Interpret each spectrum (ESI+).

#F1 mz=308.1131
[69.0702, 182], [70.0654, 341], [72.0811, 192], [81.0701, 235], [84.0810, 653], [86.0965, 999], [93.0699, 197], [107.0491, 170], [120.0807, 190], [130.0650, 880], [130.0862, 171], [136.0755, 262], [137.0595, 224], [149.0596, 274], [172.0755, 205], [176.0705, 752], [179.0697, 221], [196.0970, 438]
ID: C15H18NO6+; most likely C15H17NO6 as [M+H]+. No structure assigned. tR 132 s.
Peak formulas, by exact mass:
  69.0702 = C5H9+
  70.0654 = C4H8N+
  72.0811 = C4H10N+
  81.0701 = C6H9+
  84.0810 = C5H10N+
  86.0965 = C5H12N+
  93.0699 = C7H9+
  107.0491 = C7H7O+
  120.0807 = C8H10N+
  130.0650 = C9H8N+
  130.0862 = C6H12NO2+
  136.0755 = C8H10NO+
  137.0595 = C8H9O2+
  149.0596 = C9H9O2+
  172.0755 = C11H10NO+
  176.0705 = C10H10NO2+
  179.0697 = C10H11O3+
  196.0970 = C10H14NO3+

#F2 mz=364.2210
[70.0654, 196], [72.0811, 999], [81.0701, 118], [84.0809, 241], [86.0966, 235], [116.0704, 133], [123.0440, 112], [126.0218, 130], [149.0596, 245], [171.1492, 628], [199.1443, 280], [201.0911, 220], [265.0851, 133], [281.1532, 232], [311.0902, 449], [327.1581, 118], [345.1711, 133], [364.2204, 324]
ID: C19H30N3O4+; most likely C19H29N3O4 as [M+H]+. No structure assigned. Class: Polypeptides. tR 140 s.
Structure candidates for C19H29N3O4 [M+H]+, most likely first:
  Val-Val-Phe, CC(C)C(N)C(=O)NC(C(=O)NC(Cc1ccccc1)C(=O)O)C(C)C 44%
  something else 56%
Peak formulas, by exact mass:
  70.0654 = C4H8N+
  72.0811 = C4H10N+
  81.0701 = C6H9+
  84.0809 = C5H10N+
  86.0966 = C5H12N+
  116.0704 = C5H10NO2+
  123.0440 = C7H7O2+
  149.0596 = C9H9O2+
  171.1492 = C9H19N2O+
  199.1443 = C10H19N2O2+
  201.0911 = C13H13O2+
  364.2204 = C19H30N3O4+ (precursor)

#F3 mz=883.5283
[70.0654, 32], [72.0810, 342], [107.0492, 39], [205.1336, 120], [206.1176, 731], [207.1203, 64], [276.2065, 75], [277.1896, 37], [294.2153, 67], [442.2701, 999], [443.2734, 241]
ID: Composition C50H71N6O8+; not identified further. tR 137 s.
Peak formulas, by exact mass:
  72.0810 = C4H10N+
  205.1336 = C12H17N2O+
  206.1176 = C12H16NO2+
  276.2065 = C16H26N3O+
  442.2701 = C25H36N3O4+

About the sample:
Species: Mus musculus
MS platform: Q Exactive
Preparation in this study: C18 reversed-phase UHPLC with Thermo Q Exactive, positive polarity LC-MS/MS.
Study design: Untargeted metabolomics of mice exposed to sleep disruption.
Strain: C57BL/6N
Method: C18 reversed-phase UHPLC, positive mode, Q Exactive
Treatment: sleep disruption (group not specified)
Title: ONR MouseStudy
